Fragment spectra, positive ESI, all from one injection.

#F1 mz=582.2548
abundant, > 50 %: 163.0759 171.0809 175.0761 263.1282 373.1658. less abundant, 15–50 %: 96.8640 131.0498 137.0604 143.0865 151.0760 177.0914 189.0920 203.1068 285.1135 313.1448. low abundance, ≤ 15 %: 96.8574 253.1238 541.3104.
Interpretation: Ion C28H40NO12+, likely [M+NH4]+ of C28H36O12; structure open.
Candidates for C28H36O12 [M+NH4]+, with the chance of each: COc1cc(C2Oc3c(OC)cc(CCCOC(C)=O)cc3C2COC2OC(CO)C(O)C(O)C2O)ccc1O: 15%; none of these: 85%
Annotated peaks: m/z 131.0498 C9H7O+; m/z 137.0604 C8H9O2+; m/z 143.0865 C11H11+; m/z 151.0760 C9H11O2+; m/z 163.0759 C10H11O2+; m/z 171.0809 C12H11O+; m/z 175.0761 C11H11O2+; m/z 177.0914 C11H13O2+; m/z 189.0920 C12H13O2+; m/z 203.1068 C13H15O2+; m/z 253.1238 C17H17O2+; m/z 263.1282 C15H19O4+; m/z 285.1135 C17H17O4+; m/z 313.1448 C19H21O4+; m/z 373.1658 C21H25O6+

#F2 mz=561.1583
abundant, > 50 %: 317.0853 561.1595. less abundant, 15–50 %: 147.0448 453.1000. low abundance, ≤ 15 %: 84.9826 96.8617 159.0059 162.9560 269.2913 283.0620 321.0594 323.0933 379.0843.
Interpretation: Ion C25H30NaO13+, likely [M+Na]+ of C25H30O13; structure open.
Annotated peaks: m/z 147.0448 C9H7O2+; m/z 159.0059 C7H4NaO3+; m/z 283.0620 C16H11O5+; m/z 317.0853 C11H18NaO9+; m/z 321.0594 C13H14NaO8+; m/z 323.0933 C19H15O5+; m/z 561.1595 C25H30NaO13+ (precursor)

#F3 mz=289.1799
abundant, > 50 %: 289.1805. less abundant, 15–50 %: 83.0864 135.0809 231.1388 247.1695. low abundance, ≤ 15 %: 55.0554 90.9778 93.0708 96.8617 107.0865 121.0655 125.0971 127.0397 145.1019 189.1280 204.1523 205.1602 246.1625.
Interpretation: Composition C18H25O3+; not identified further.
Annotated peaks: m/z 55.0554 C4H7+; m/z 83.0864 C6H11+; m/z 93.0708 C7H9+; m/z 107.0865 C8H11+; m/z 121.0655 C8H9O+; m/z 125.0971 C8H13O+; m/z 127.0397 C6H7O3+; m/z 135.0809 C9H11O+; m/z 145.1019 C11H13+; m/z 189.1280 C13H17O+; m/z 204.1523 C14H20O+•; m/z 205.1602 C14H21O+ loss of C4H4O2; m/z 231.1388 C15H19O2+ loss of C3H6O; m/z 246.1625 C16H22O2+•; m/z 247.1695 C16H23O2+ loss of C2H2O; m/z 289.1805 C18H25O3+ (precursor)

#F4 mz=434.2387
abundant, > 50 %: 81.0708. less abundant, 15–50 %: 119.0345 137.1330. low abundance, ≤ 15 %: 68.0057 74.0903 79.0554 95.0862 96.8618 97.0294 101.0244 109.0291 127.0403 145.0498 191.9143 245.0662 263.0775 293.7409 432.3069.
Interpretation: Ion C20H36NO9+, likely [M+NH4]+ of C20H32O9; structure open.
Annotated peaks: m/z 79.0554 C6H7+; m/z 81.0708 C6H9+; m/z 95.0862 C7H11+; m/z 101.0244 C4H5O3+; m/z 119.0345 C4H7O4+; m/z 127.0403 C6H7O3+; m/z 137.1330 C10H17+

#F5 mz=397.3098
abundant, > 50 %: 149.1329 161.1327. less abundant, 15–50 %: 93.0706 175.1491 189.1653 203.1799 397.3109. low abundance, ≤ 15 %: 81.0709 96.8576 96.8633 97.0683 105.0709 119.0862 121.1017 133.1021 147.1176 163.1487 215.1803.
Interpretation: Composition C27H41O2+; not identified further.
Candidates for C27H42O3 [M+H-H2O]+, with the chance of each: CC(C)CC=CC(C(=O)O)C1=CCC2(C)C(CCC3C4CCC(O)C4(C)CCC32)C1: 13%; C#CCOC(=O)CCC(C)C1CCC2C3CCC4CC(O)CCC4(C)C3CCC12C: 12%; CC1(C)CCC2(C(=O)O)CCC3C(=CCC4C5(C)CCC(O)CC5CCC34C)C2C1: 9%; none of these: 66%
Annotated peaks: m/z 81.0709 C6H9+; m/z 93.0706 C7H9+; m/z 105.0709 C8H9+; m/z 119.0862 C9H11+; m/z 121.1017 C9H13+; m/z 133.1021 C10H13+; m/z 147.1176 C11H15+; m/z 149.1329 C11H17+; m/z 161.1327 C12H17+; m/z 163.1487 C12H19+; m/z 175.1491 C13H19+; m/z 189.1653 C14H21+; m/z 203.1799 C15H23+; m/z 215.1803 C16H23+; m/z 397.3109 C27H41O2+ (precursor)

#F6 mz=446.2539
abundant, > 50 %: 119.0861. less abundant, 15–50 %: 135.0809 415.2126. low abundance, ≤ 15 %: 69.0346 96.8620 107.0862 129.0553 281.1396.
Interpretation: Ion C25H36NO6+, likely [M+NH4]+ of C25H32O6; structure open.
Candidates for C25H32O6 [M+NH4]+, with the chance of each: Cc1ccc(C2OC(C(O)CO)C3OC(c4ccc(C)c(C)c4)OC(C)C3O2)cc1C: 13%; Cc1ccc(C2OC3COC(c4ccc(C(C)C)cc4)OC3C(C(O)CO)O2)cc1C: 9%; Cc1ccc(C2OCC3OC(c4ccc(C(C)C)cc4)OC(C(O)CO)C3O2)cc1C: 5%; none of these: 73%
Annotated peaks: m/z 69.0346 C4H5O+; m/z 107.0862 C8H11+; m/z 119.0861 C9H11+; m/z 135.0809 C9H11O+; m/z 415.2126 C24H31O6+ loss of CH5N

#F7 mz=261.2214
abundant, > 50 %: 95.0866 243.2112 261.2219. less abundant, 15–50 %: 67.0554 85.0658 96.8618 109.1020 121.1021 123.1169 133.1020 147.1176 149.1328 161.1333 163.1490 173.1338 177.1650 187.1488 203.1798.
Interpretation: Composition C18H29O+; not identified further.
Annotated peaks: m/z 67.0554 C5H7+; m/z 85.0658 C5H9O+; m/z 95.0866 C7H11+; m/z 109.1020 C8H13+; m/z 121.1021 C9H13+; m/z 123.1169 C9H15+; m/z 133.1020 C10H13+; m/z 147.1176 C11H15+; m/z 149.1328 C11H17+; m/z 161.1333 C12H17+; m/z 163.1490 C12H19+ loss of C6H10O; m/z 173.1338 C13H17+ loss of C5H12O; m/z 177.1650 C13H21+ loss of C5H8O; m/z 187.1488 C14H19+ loss of C4H10O; m/z 203.1798 C15H23+ loss of C3H6O; m/z 243.2112 C18H27+ loss of H2O; m/z 261.2219 C18H29O+ (precursor)

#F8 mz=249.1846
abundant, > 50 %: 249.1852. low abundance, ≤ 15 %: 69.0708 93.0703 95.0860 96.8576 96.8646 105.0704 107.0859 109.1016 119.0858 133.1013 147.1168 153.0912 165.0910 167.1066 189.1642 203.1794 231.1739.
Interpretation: Composition C16H25O2+; not identified further.
Annotated peaks: m/z 69.0708 C5H9+; m/z 93.0703 C7H9+; m/z 95.0860 C7H11+; m/z 105.0704 C8H9+; m/z 107.0859 C8H11+; m/z 109.1016 C8H13+; m/z 119.0858 C9H11+; m/z 133.1013 C10H13+; m/z 147.1168 C11H15+; m/z 153.0912 C9H13O2+ loss of C7H12; m/z 165.0910 C10H13O2+ loss of C6H12; m/z 167.1066 C10H15O2+ loss of C6H10; m/z 189.1642 C14H21+ loss of C2H4O2; m/z 203.1794 C15H23+ loss of CH2O2; m/z 249.1852 C16H25O2+ (precursor)

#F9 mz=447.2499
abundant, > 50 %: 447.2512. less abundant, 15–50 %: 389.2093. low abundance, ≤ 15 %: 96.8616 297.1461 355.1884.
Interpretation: Composition C27H36NaO4+; not identified further. This ion alone may not settle the call.
Annotated peaks: m/z 297.1461 C17H22NaO3+; m/z 355.1884 C20H28NaO4+ loss of C7H8; m/z 389.2093 C24H30NaO3+ loss of C3H6O; m/z 447.2512 C27H36NaO4+ (precursor)

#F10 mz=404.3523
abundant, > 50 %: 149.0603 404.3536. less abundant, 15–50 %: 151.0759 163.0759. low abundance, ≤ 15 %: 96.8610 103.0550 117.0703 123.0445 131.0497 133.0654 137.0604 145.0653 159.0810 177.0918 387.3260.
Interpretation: Level 2: C26H45NO2 | [M+H]+ | C(CCCCCCCCCC)CCCCCCCNC(C(=O)O)c1ccccc1 Chain, branch and double-bond positions are not determined.
Annotated peaks: m/z 117.0703 C9H9+; m/z 123.0445 C7H7O2+; m/z 131.0497 C9H7O+; m/z 137.0604 C8H9O2+; m/z 145.0653 C10H9O+; m/z 149.0603 C9H9O2+; m/z 151.0759 C9H11O2+; m/z 159.0810 C11H11O+; m/z 163.0759 C10H11O2+; m/z 177.0918 C11H13O2+; m/z 387.3260 C26H43O2+ loss of NH3; m/z 404.3536 C26H46NO2+ (precursor)

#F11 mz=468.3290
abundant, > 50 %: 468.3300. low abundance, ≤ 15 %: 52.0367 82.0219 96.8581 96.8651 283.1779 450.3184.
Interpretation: Unknown.

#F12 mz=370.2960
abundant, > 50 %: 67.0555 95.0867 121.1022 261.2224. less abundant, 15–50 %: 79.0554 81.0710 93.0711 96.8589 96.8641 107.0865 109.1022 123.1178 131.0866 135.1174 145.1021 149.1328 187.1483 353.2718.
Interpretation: [M+NH4]+ of C21H36O4. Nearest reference: MG 18:3; the fit is partial. Compound class: monoacylglycerol.
Annotated peaks: m/z 79.0554 C6H7+; m/z 81.0710 C6H9+; m/z 93.0711 C7H9+; m/z 95.0867 C7H11+; m/z 107.0865 C8H11+; m/z 109.1022 C8H13+; m/z 121.1022 C9H13+; m/z 123.1178 C9H15+; m/z 131.0866 C10H11+; m/z 135.1174 C10H15+; m/z 145.1021 C11H13+; m/z 149.1328 C11H17+; m/z 261.2224 C18H29O+

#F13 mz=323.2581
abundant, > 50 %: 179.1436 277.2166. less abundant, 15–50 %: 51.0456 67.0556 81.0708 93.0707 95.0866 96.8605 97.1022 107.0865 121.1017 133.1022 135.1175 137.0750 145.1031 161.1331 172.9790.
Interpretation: Composition C20H35O3+; not identified further.
Candidates for C20H34O3 [M+H]+, with the chance of each: C=CC(C)(O)CC(O)C=C(C)CC(O)C=C(C)CCC=C(C)C: 15%; none of these: 85%
Annotated peaks: m/z 81.0708 C6H9+; m/z 93.0707 C7H9+; m/z 95.0866 C7H11+; m/z 97.1022 C7H13+; m/z 107.0865 C8H11+; m/z 121.1017 C9H13+; m/z 133.1022 C10H13+; m/z 135.1175 C10H15+; m/z 161.1331 C12H17+; m/z 179.1436 C12H19O+; m/z 277.2166 C18H29O2+ loss of C2H6O
